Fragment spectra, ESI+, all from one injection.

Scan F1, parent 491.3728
MAJOR (over 20%): 95.0856 [C7H11+] / 137.0962 [C9H13O+] / 81.0701 [C6H9+] / 93.0700 [C7H9+] / 109.1013 [C8H13+] / 119.0856 [C9H11+] / 491.3738 [C30H51O5+ precursor] / 67.0546 [C5H7+] / 121.1012 / 69.0702 [C5H9+] / 107.0856 [C8H11+] / 135.1168 / 163.1482 [C12H19+] / 473.3627 [C30H49O4+ loss of H2O] / 133.1012
MODERATE (5 to 20%): 155.1067 / 79.0544 [C6H7+] / 251.2009 / 131.0856 [C10H11+] / 161.1326 [C12H17+] / 123.1169 [C9H15+] / 135.0805 [C9H11O+] / 165.0912 [C10H13O2+] / 187.1482 [C14H19+] / 101.0598 / 145.1011 [C11H13+] / 149.0962 [C10H13O+] / 91.0543 [C7H7+] / 83.0857 [C6H11+] / 205.1590 [C14H21O+] / 147.1169 / 105.0700 [C8H9+] / 55.0548 [C4H7+] / 111.0441 / 71.0859 / 85.1013
Assignment: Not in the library, but it fragments like Panaxatriol (CC1(C)CCCC(C)(C2CCC3(C)C2C(O)CC2C4(C)CCC(O)C(C)(C)C4C(O)CC23C)O1) offset by +13.9793 = +O -H2. 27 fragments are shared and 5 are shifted. Likely C30H50O5, observed as [M+H]+. The scaffold is a hypothesis. Retention time: 5.5 min.

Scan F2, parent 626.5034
MAJOR (over 20%): 95.0857 [C7H11+] / 279.2318 [C18H31O2+] / 81.0702 [C6H9+] / 67.0547 [C5H7+] / 109.1013 [C8H13+] / 277.2163 [C18H29O2+] / 121.1013 / 93.0700 [C7H9+] / 107.0857 [C8H11+] / 69.0703 [C5H9+] / 135.1169 / 83.0858 [C6H11+] / 123.1170 [C9H15+] / 119.0857 [C9H11+] / 147.1171 / 99.0806 [C6H11O+] / 71.0859 [C5H11+] / 133.1013 / 149.1327 [C11H17+] / 137.1327 [C10H17+] / 59.0497 [C3H7O+] / 127.0391 [C6H7O3+] / 97.1014 [C7H13+] / 57.0705 [C4H9+] / 161.1329 [C12H17+] / 159.1172 [C12H15+]
MODERATE (5 to 20%): 145.1014 [C11H13+] / 105.0700 [C8H9+] / 125.0962 [C8H13O+] / 126.0221 / 297.2427 [C18H33O3+] / 79.0545 [C6H7+] / 295.2261 [C18H31O3+] / 55.0548 [C4H7+] / 131.0856 [C10H11+] / 163.1487 [C12H19+]
Assignment: C36H68NO7+; most likely C36H64O7 as [M+NH4]+. No structure assigned. Likely class: Fatty Acyls. Retention time: 5.6 min.

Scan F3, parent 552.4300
MAJOR (over 20%): 95.0856 [C7H11+] / 81.0701 [C6H9+] / 277.2159 [C18H29O2+] / 67.0546 [C5H7+] / 121.1012 / 93.0700 [C7H9+] / 109.1013 [C8H13+] / 107.0856 [C8H11+] / 135.1168 / 119.0856 [C9H11+] / 69.0702 [C5H9+] / 133.1012 / 105.0699 [C8H9+] / 161.1326 [C12H17+] / 145.1012 [C11H13+] / 147.1169 / 163.1483 [C12H19+] / 131.0855 [C10H11+] / 123.1168 [C9H15+] / 223.1692 [C14H23O2+] / 83.0856 [C6H11+] / 79.0544 [C6H7+] / 159.1169 [C12H15+] / 517.3889 [C32H53O5+ loss of H2O + NH3] / 99.0805 [C6H11O+] / 149.1325 [C11H17+] / 71.0859 [C5H11+] / 499.3784 [C32H51O4+ loss of 2 H2O + NH3] / 149.0963 [C10H13O+] / 187.1483 [C14H19+] / 97.1013 [C7H13+] / 135.0804 [C9H11O+] / 205.1587 [C14H21O+] / 221.1537 [C14H21O2+] / 55.0548 [C4H7+] / 175.1480 [C13H19+]
Assignment: C32H58NO6+; most likely C32H54O6 as [M+NH4]+. No structure assigned. Retention time: 5.5 min.

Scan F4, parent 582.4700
MAJOR (over 20%): 81.0701 [C6H9+] / 95.0857 [C7H11+] / 67.0546 [C5H7+] / 69.0703 [C5H9+] / 121.1013 / 109.1013 [C8H13+] / 93.0700 [C7H9+] / 135.1168 / 251.2007 [C16H27O2+] / 107.0856 [C8H11+] / 123.1169 [C9H15+] / 133.1013 / 279.2319 [C18H31O2+] / 147.1170 / 119.0856 [C9H11+] / 145.1013 [C11H13+] / 97.1013 [C7H13+] / 131.0856 [C10H11+] / 79.0544 [C6H7+] / 83.0857 [C6H11+] / 105.0700 [C8H9+] / 149.1327 [C11H17+]
MODERATE (5 to 20%): 159.1172 [C12H15+] / 137.1326 [C10H17+] / 149.0962 [C10H13O+] / 547.4366 [C34H59O5+ loss of H2O + NH3] / 55.0548 [C4H7+] / 173.1325 [C13H17+] / 71.0859 [C5H11+] / 99.0806 [C6H11O+] / 139.1119 [C9H15O+] / 447.3465 / 57.0704 [C4H9+] / 161.1326 [C12H17+] / 163.1121 [C11H15O+] / 125.0962 [C8H13O+]
Assignment: C34H64NO6+; most likely C34H60O6 as [M+NH4]+. No structure assigned. Retention time: 5.6 min.

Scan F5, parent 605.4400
MAJOR (over 20%): 81.0701 [C6H9+] / 95.0856 [C7H11+] / 605.4424 [C36H61O7+ precursor] / 67.0547 [C5H7+] / 93.0700 [C7H9+] / 107.0856 [C8H11+] / 121.1011 / 109.1013 [C8H13+] / 119.0856 [C9H11+] / 133.1012 / 125.0962 / 97.1012 / 69.0703 [C5H9+] / 135.1169 / 83.0857 [C6H11+] / 79.0545 [C6H7+] / 105.0700 [C8H9+] / 147.1170 / 131.0855 [C10H11+] / 59.0497 [C3H7O+] / 99.0806 [C6H11O+] / 71.0859 / 145.1013 [C11H13+] / 55.0548 / 159.1170 [C12H15+] / 277.2167 / 149.1324 [C11H17+] / 123.1170 [C9H15+] / 161.1328 [C12H17+] / 173.1326 [C13H17+] / 91.0545 [C7H7+] / 569.4230 [C36H57O5+ loss of 2 H2O] / 447.3489 / 587.4335 [C36H59O6+ loss of H2O]
MODERATE (5 to 20%): 187.1482 [C14H19+] / 149.0965
Assignment: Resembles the [M+H-H2O]+ spectrum of Panaxatriol (CC1(C)CCCC(C)(C2CCC3(C)C2C(O)CC2C4(C)CCC(O)C(C)(C)C4C(O)CC23C)O1, m/z 459.3833); the precursor differs by +C6H10O4. 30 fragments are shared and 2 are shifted. Ion formula C36H61O7+. Treat the relationship as a lead only. Retention time: 5.5 min.

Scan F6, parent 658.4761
MAJOR (over 20%): 103.0390 [C4H7O3+] / 89.0598 [C4H9O2+] / 71.0859 [C5H11+] / 57.0704 [C4H9+] / 133.0860 / 85.1014 [C6H13+]
MODERATE (5 to 20%): 59.0496 [C3H7O+] / 87.0442 [C4H7O2+] / 81.0701 [C6H9+] / 95.0856 [C7H11+] / 117.0910 [C6H13O2+] / 147.0653 [C6H11O4+] / 103.0753 [C5H11O2+] / 73.0651 [C4H9O+] / 109.1012 [C8H13+] / 69.0702 [C5H9+] / 447.3478 / 257.2473 [C16H33O2+] / 67.0547 [C5H7+] / 177.1124 [C8H17O4+] / 97.1013 [C7H13+] / 131.0705 [C6H11O3+] / 83.0857 [C6H11+]
MINOR (up to 5%): 107.0856 [C8H11+] / 121.1010 / 119.0857 [C9H11+] / 93.0700 [C7H9+] / 111.1170 [C8H15+] / 147.1165 / 135.1168 / 235.1175 / 147.1020 / 133.1008 / 216.0763 / 99.0807 / 99.1171
Assignment: C32H68NO12+; most likely C32H64O12 as [M+NH4]+. No structure assigned. Likely class: Carboxylic acids and derivatives. Retention time: 5.4 min.
Chance of each structure for C32H64O12 [M+NH4]+: CCCCCCCCCCCCOCCOCCOCCOCCOCCOCCOCCOCCOCCOCC(=O)O (0.18) | none of these (0.82)

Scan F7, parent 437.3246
MAJOR (over 20%): 81.0701 [C6H9+] / 95.0856 [C7H11+] / 93.0699 [C7H9+] / 121.1012 / 109.1012 [C8H13+] / 67.0546 [C5H7+] / 133.1012 / 69.0702 [C5H9+] / 107.0856 [C8H11+] / 135.1168 / 119.0856 [C9H11+] / 147.1169 / 123.1168 [C9H15+] / 83.0857 [C6H11+] / 161.1326 [C12H17+] / 383.2946 [C26H39O2+ loss of 3 H2O] / 401.3029 [C26H41O3+ loss of 2 H2O] / 79.0544 [C6H7+] / 145.1012 [C11H13+] / 131.0856 [C10H11+] / 105.0699 [C8H9+] / 419.3139 [C26H43O4+ loss of H2O] / 55.0547 [C4H7+] / 71.0859 [C5H11+] / 266.2840 / 337.1824 / 149.1326 [C11H17+] / 99.0804 [C6H11O+] / 159.1171 [C12H15+] / 97.1012 [C7H13+] / 175.1483 [C13H19+] / 57.0704 [C4H9+]
MODERATE (5 to 20%): 165.0910 [C10H13O2+] / 187.1481 [C14H19+] / 97.0649 [C6H9O+] / 189.1638 [C14H21+]
Assignment: The ion is C26H45O5+. Retention time: 5.4 min.

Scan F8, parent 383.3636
MAJOR (over 20%): 145.1337 [C7H17N2O+] / 128.1071 [C7H14NO+] / 86.0966 [C5H12N+] / 383.3643 [C23H47N2O2+ precursor]
MODERATE (5 to 20%): 324.3262 [C21H42NO+ loss of C2H5NO] / 95.0856 [C7H11+]
MINOR (up to 5%): 81.0701 [C6H9+] / 341.3529 [C21H45N2O+ loss of C2H2O] / 72.0448 [C3H6NO+] / 87.0442 [C4H7O2+] / 109.1014 / 69.0703 / 57.0704 / 100.0759 / 72.0812 / 71.0859 / 83.0858 / 107.0857 / 67.0546 / 121.1012 / 123.1171 / 146.1376 / 118.0864 / 93.0699 / 147.1173 / 97.1014 / 133.1013 / 135.1170 / 85.1014 / 119.0854 / 264.2691 / 55.0548 / 149.1333 / 129.1110 / 347.2961 / 105.0701
Assignment: C23H47N2O2+; most likely C23H46N2O2 as [M+H]+. No structure assigned. Retention time: 5.6 min.
Chance of each structure for C23H46N2O2 [M+H]+: CCCCCCCCCCCCCCCC(=O)NCCCCCNC(C)=O (in silico) (0.19) | none of these (0.81)

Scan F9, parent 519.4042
MAJOR (over 20%): 147.1169 / 81.0701 [C6H9+] / 69.0702 [C5H9+] / 95.0856 [C7H11+] / 519.4052 [C32H55O5+ precursor] / 93.0700 [C7H9+] / 121.1013 / 139.1118 [C9H15O+] / 67.0546 [C5H7+] / 123.1169 [C9H15+] / 165.1275 [C11H17O+] / 107.0856 [C8H11+] / 119.0856 [C9H11+] / 109.1013 [C8H13+] / 163.1482 [C12H19+] / 105.0700 [C8H9+] / 205.1588 [C14H21O+] / 55.0184 [C3H3O+] / 79.0545 [C6H7+] / 501.3943 [C32H53O4+ loss of H2O] / 83.0857 [C6H11+] / 91.0543 [C7H7+] / 279.2317 [C18H31O2+] / 55.0548 [C4H7+] / 133.1013
MODERATE (5 to 20%): 223.1692 [C14H23O2+] / 187.1483 [C14H19+] / 145.1012 [C11H13+] / 345.2793 [C23H37O2+ loss of C9H18O3] / 135.0805 [C9H11O+] / 149.0962 [C10H13O+] / 131.0857 [C10H11+] / 135.1168 / 111.0806 [C7H11O+] / 161.1327 [C12H17+] / 97.0649 [C6H9O+]
Assignment: Tentative composition C32H55O5+. Retention time: 5.5 min.

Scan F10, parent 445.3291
MAJOR (over 20%): 165.0912 [C10H13O2+] / 445.3318 [C28H45O4+ precursor] / 81.0701 [C6H9+] / 95.0856 [C7H11+] / 409.3088 [C28H41O2+ loss of 2 H2O] / 69.0702 [C5H9+] / 93.0700 [C7H9+] / 109.1013 [C8H13+] / 121.1012
MODERATE (5 to 20%): 107.0856 [C8H11+] / 67.0546 [C5H7+] / 119.0856 [C9H11+] / 133.1012 / 161.1328 [C12H17+] / 357.2796 / 147.1170 / 131.0856 [C10H11+] / 427.3188 [C28H43O3+ loss of H2O] / 145.1012 [C11H13+] / 135.1169 / 105.0699 [C8H9+] / 83.0857 [C6H11+] / 159.1169 [C12H15+] / 149.1326 [C11H17+] / 55.0548 [C4H7+] / 149.0962 [C10H13O+] / 123.1168 [C9H15+] / 175.1484 [C13H19+] / 163.1482 [C12H19+] / 79.0544 [C6H7+] / 187.1484 [C14H19+] / 97.1013 [C7H13+] / 391.3001 / 169.1012 / 171.1169 [C13H15+] / 57.0705 [C4H9+]
Assignment: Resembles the [M+H]+ spectrum of Ergosterol peroxide (CC(C)C(C)C=CC(C)C1CCC2C1(C)CCC1C23C=CC2(CC(O)CCC12C)OO3, m/z 429.3363); the precursor differs by +O. (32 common, 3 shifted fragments) That gives C28H44O4 ([M+H]+). The scaffold is a hypothesis. Retention time: 5.5 min.

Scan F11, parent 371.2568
MAJOR (over 20%): 371.2572 [C24H35O3+ precursor] / 81.0701 [C6H9+] / 147.1169 / 95.0856 [C7H11+] / 353.2477 [C24H33O2+ loss of H2O]
MODERATE (5 to 20%): 109.1013 [C8H13+] / 325.2526 / 307.2412 [C23H31+ loss of CH2O2 + H2O] / 145.1012 [C11H13+] / 107.0856 [C8H11+] / 133.1012 / 93.0700 [C7H9+] / 121.1011 / 135.1169 / 119.0857 [C9H11+] / 159.1169 [C12H15+] / 67.0546 [C5H7+] / 105.0700 [C8H9+] / 161.1327 [C12H17+] / 157.1015 [C12H13+] / 69.0702 [C5H9+] / 175.1480 [C13H19+ loss of C11H16O3] / 227.1268 / 199.1484 [C15H19+ loss of C9H16O3] / 123.1170 [C9H15+] / 149.1325 [C11H17+] / 97.1012 / 71.0859 / 335.2359 [C24H31O+ loss of 2 H2O] / 83.0858 [C6H11+] / 163.1483 [C12H19+] / 121.0649 / 57.0704 / 211.1487 [C16H19+ loss of C8H16O3] / 151.1119 / 131.0855 [C10H11+]
Assignment: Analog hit: Deoxycholic acid | CC(CCC(=O)O)C1CCC2C3CCC4CC(O)CCC4(C)C3CC(O)C12C | [M+H-H2O]+ | delta -4.0313 | -H4. (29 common, 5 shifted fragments) That gives C24H35O3+. The link is tentative. Retention time: 5.4 min.

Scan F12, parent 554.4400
MAJOR (over 20%): 95.0856 [C7H11+] / 81.0701 [C6H9+] / 69.0702 [C5H9+] / 67.0546 [C5H7+] / 121.1012 / 93.0700 [C7H9+] / 109.1013 [C8H13+] / 107.0856 [C8H11+] / 345.2792 / 145.1013 [C11H13+] / 139.1118 [C9H15O+] / 123.1168 [C9H15+] / 519.4046 [C32H55O5+ loss of H2O + NH3] / 163.1483 [C12H19+] / 279.2320 [C18H31O2+] / 119.0856 [C9H11+] / 135.1168 / 133.1013 / 131.0856 [C10H11+] / 223.1694 [C14H23O2+] / 83.0857 [C6H11+] / 187.1483 [C14H19+] / 147.1170 / 501.3937 [C32H53O4+ loss of 2 H2O + NH3] / 149.0963 [C10H13O+] / 205.1589 [C14H21O+] / 79.0544 [C6H7+] / 161.1327 [C12H17+] / 159.1170 [C12H15+] / 105.0700 [C8H9+] / 55.0548 [C4H7+] / 97.1013 [C7H13+]
MODERATE (5 to 20%): 135.0804 [C9H11O+] / 251.2008 [C16H27O2+] / 149.1326 [C11H17+] / 71.0859 [C5H11+]
Assignment: C32H60NO6+; most likely C32H56O6 as [M+NH4]+. No structure assigned. Retention time: 5.5 min.

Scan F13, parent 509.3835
MAJOR (over 20%): 95.0856 [C7H11+] / 81.0701 [C6H9+] / 67.0546 [C5H7+] / 93.0700 [C7H9+] / 109.1013 [C8H13+] / 121.1012 / 107.0856 [C8H11+] / 69.0702 [C5H9+] / 135.1168 / 119.0856 [C9H11+] / 133.1012 / 473.3627 [C30H49O4+ loss of 2 H2O] / 83.0857 [C6H11+] / 123.1168 [C9H15+] / 145.1013 [C11H13+] / 147.1170 / 79.0545 [C6H7+] / 131.0856 [C10H11+] / 161.1326 [C12H17+] / 101.0598 [C5H9O2+] / 105.0699 [C8H9+] / 163.1483 [C12H19+] / 85.1013 [C6H13+] / 97.1012 [C7H13+] / 71.0859 [C5H11+] / 55.0548 [C4H7+] / 251.2005 [C16H27O2+] / 111.0440 [C6H7O2+] / 113.0961 [C7H13O+] / 149.0962 [C10H13O+] / 159.1171 [C12H15+] / 99.0805 [C6H11O+]
MODERATE (5 to 20%): 149.1325 [C11H17+] / 57.0704 [C4H9+] / 91.0542 [C7H7+] / 135.0806 [C9H11O+]
Assignment: C30H53O6+; most likely C30H52O6 as [M+H]+. No structure assigned. Retention time: 5.4 min.

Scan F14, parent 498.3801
MAJOR (over 20%): 95.0856 [C7H11+] / 81.0701 [C6H9+] / 93.0700 [C7H9+] / 109.1012 [C8H13+] / 121.1012 / 223.1693 [C14H23O2+] / 107.0856 [C8H11+] / 67.0546 [C5H7+] / 277.2162 [C18H29O2+] / 445.3317 [C28H45O4+ loss of 2 H2O + NH3] / 163.1482 [C12H19+] / 69.0702 [C5H9+] / 135.1168 / 161.1326 [C12H17+] / 133.1012 / 205.1590 [C14H21O+] / 221.1538 [C14H21O2+] / 111.0441 [C6H7O2+] / 119.0856 [C9H11+] / 101.0598 [C5H9O2+] / 187.1481 [C14H19+] / 333.2785 [C22H37O2+ loss of C6H15NO4] / 463.3424 [C28H47O5+ loss of H2O + NH3] / 83.0857 [C6H11+] / 87.0442 [C4H7O2+] / 149.0962 [C10H13O+] / 123.1167 [C9H15+] / 55.0548 [C4H7+] / 147.1168 / 149.1325 [C11H17+] / 71.0859 [C5H11+] / 70.0655 / 131.0856 [C10H11+] / 79.0544 [C6H7+] / 145.1012 [C11H13+] / 135.0804 [C9H11O+]
Assignment: The ion is C28H52NO6+. Retention time: 5.5 min.

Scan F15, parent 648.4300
MAJOR (over 20%): 103.0391 [C4H7O3+] / 87.0442 [C4H7O2+] / 71.0859 [C5H11+]
MODERATE (5 to 20%): 89.0598 [C4H9O2+] / 291.2315 [C19H31O2+] / 131.0704 [C6H11O3+] / 85.1014 [C6H13+] / 247.2057 [C17H27O+] / 121.0649 [C8H9O+] / 57.0704 [C4H9+] / 133.0860 / 95.0856 [C7H11+] / 147.0654 [C6H11O4+] / 81.0701 [C6H9+] / 175.0969 [C8H15O4+] / 165.0911 [C10H13O2+] / 147.0805 [C10H11O+] / 67.0547 [C5H7+] / 93.0700 [C7H9+] / 135.0807 [C9H11O+] / 121.1012 / 107.0856 [C8H11+] / 126.0221 / 447.3464 / 109.1014 [C8H13+]
MINOR (up to 5%): 69.0703 [C5H9+] / 119.0856 [C9H11+] / 149.0963 [C10H13O+] / 59.0497 [C3H7O+] / 369.2248 / 84.0811 / 135.1169 / 235.1158 / 105.0700 / 163.1120 / 145.1012
Assignment: C33H62NO11+; most likely C33H58O11 as [M+NH4]+. No structure assigned. Likely class: Phenol ethers. Retention time: 5.4 min.
Chance of each structure for C33H58O11 [M+NH4]+: CCCCCCCCCc1ccc(OCCOCCOCCOCCOCCOCCOCCOCCOCC(=O)O)cc1 (in silico) (0.11) | CCC(C)CCC(CC)c1ccc(OCCOCCOCCOCCOCCOCCOCCOCCOCC(=O)O)cc1 (0.05) | none of these (0.84)

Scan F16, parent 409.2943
MAJOR (over 20%): 81.0701 [C6H9+] / 95.0856 [C7H11+] / 109.1013 [C8H13+] / 133.1012 / 93.0700 [C7H9+] / 355.2633 [C24H35O2+ loss of 3 H2O] / 107.0856 [C8H11+] / 161.1327 [C12H17+] / 137.0598 [C8H9O2+] / 121.1012 / 135.1168 / 119.0856 [C9H11+] / 373.2729 [C24H37O3+ loss of 2 H2O] / 67.0546 [C5H7+] / 69.0703 [C5H9+] / 105.0699 [C8H9+] / 91.0543 [C7H7+] / 109.0649 [C7H9O+] / 79.0545 [C6H7+] / 83.0857 [C6H11+] / 147.1168 / 149.1326 [C11H17+] / 159.1171 [C12H15+] / 409.2973 [C24H41O5+ precursor] / 111.0441 [C6H7O2+] / 145.1012 [C11H13+] / 123.1169 [C9H15+] / 391.2841 [C24H39O4+ loss of H2O] / 71.0859 [C5H11+] / 175.1484 [C13H19+] / 57.0704 [C4H9+] / 131.0855 [C10H11+] / 187.1481 [C14H19+] / 55.0548 [C4H7+] / 101.0598 [C5H9O2+] / 151.1120 [C10H15O+]
Assignment: C24H41O5+; most likely C24H40O5 as [M+H]+. No structure assigned. Retention time: 5.4 min.

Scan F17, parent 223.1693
MAJOR (over 20%): 163.1483 [C12H19+ loss of C2H4O2] / 93.0700 [C7H9+ loss of C7H14O2] / 107.0856 [C8H11+ loss of C6H12O2] / 95.0856 [C7H11+ loss of C7H12O2] / 205.1589 [C14H21O+ loss of H2O] / 121.1012 / 81.0701 [C6H9+ loss of C8H14O2] / 187.1482 [C14H19+ loss of 2 H2O] / 109.1013 [C8H13+ loss of C6H10O2] / 149.0962 [C10H13O+ loss of C4H10O] / 223.1696 [C14H23O2+ precursor] / 135.0805 [C9H11O+ loss of C5H12O] / 67.0546 [C5H7+ loss of C9H16O2] / 79.0545 [C6H7+ loss of C8H16O2] / 131.0855
MODERATE (5 to 20%): 145.1012 [C11H13+ loss of C3H10O2] / 161.1327 [C12H17+ loss of C2H6O2] / 91.0543 [C7H7+ loss of C7H16O2] / 153.0912 / 123.1168 [C9H15+ loss of C5H8O2] / 177.1639 [C13H21+ loss of CH2O2] / 167.1068 / 121.0649 [C8H9O+ loss of C6H14O] / 105.0699 [C8H9+ loss of C6H14O2] / 69.0702 [C5H9+ loss of C9H14O2] / 135.1167 / 119.0856 [C9H11+ loss of C5H12O2] / 147.1169 / 83.0857 [C6H11+ loss of C8H12O2] / 163.1121 [C11H15O+ loss of C3H8O] / 117.0698 [C9H9+ loss of C5H14O2] / 113.9637 / 159.1168 [C12H15+ loss of C2H8O2] / 123.0805 [C8H11O+ loss of C6H12O] / 141.9586 / 85.0649 [C5H9O+ loss of C9H14O]
Assignment: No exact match. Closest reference: 5-hydroxyculmorin, CC1(C)C(O)CCC2(C)C3C(O)CC2(C)C(O)C31 ([M+H-H2O]+ 237.1849), shifted by -14.0157 (-CH2). (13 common, 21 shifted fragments) Ion formula C14H23O2+. Treat the relationship as a lead only. Retention time: 5.4 min.

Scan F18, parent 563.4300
MAJOR (over 20%): 95.0856 [C7H11+] / 81.0701 [C6H9+] / 109.1013 [C8H13+] / 121.1013 / 67.0546 [C5H7+] / 119.0856 [C9H11+] / 93.0700 [C7H9+] / 69.0703 [C5H9+] / 107.0856 [C8H11+] / 147.1170 / 133.1013 / 135.1168 / 99.0805 [C6H11O+] / 145.1012 [C11H13+] / 83.0857 [C6H11+] / 105.0699 [C8H9+] / 123.1167 [C9H15+] / 131.0855 [C10H11+] / 149.1326 [C11H17+] / 79.0544 [C6H7+] / 159.1169 [C12H15+] / 161.1327 [C12H17+] / 97.1012 [C7H13+] / 189.1637 [C14H21+] / 175.1481 [C13H19+] / 71.0859 [C5H11+]
MODERATE (5 to 20%): 91.0543 [C7H7+] / 173.1325 [C13H17+] / 55.0548 [C4H7+] / 149.0963 [C10H13O+] / 527.4128 [C34H55O4+ loss of 2 H2O] / 97.0648 [C6H9O+] / 277.2159 [C18H29O2+] / 187.1482 [C14H19+] / 249.1848 [C16H25O2+] / 135.0806 [C9H11O+]
Assignment: The ion is C34H59O6+. Retention time: 5.5 min.

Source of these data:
Mass spectrometer: Q Exactive
Method: C18 positive ESI, Q Exactive
Run type: blank
Title: Amerindians UrbanizationGradient
Accession: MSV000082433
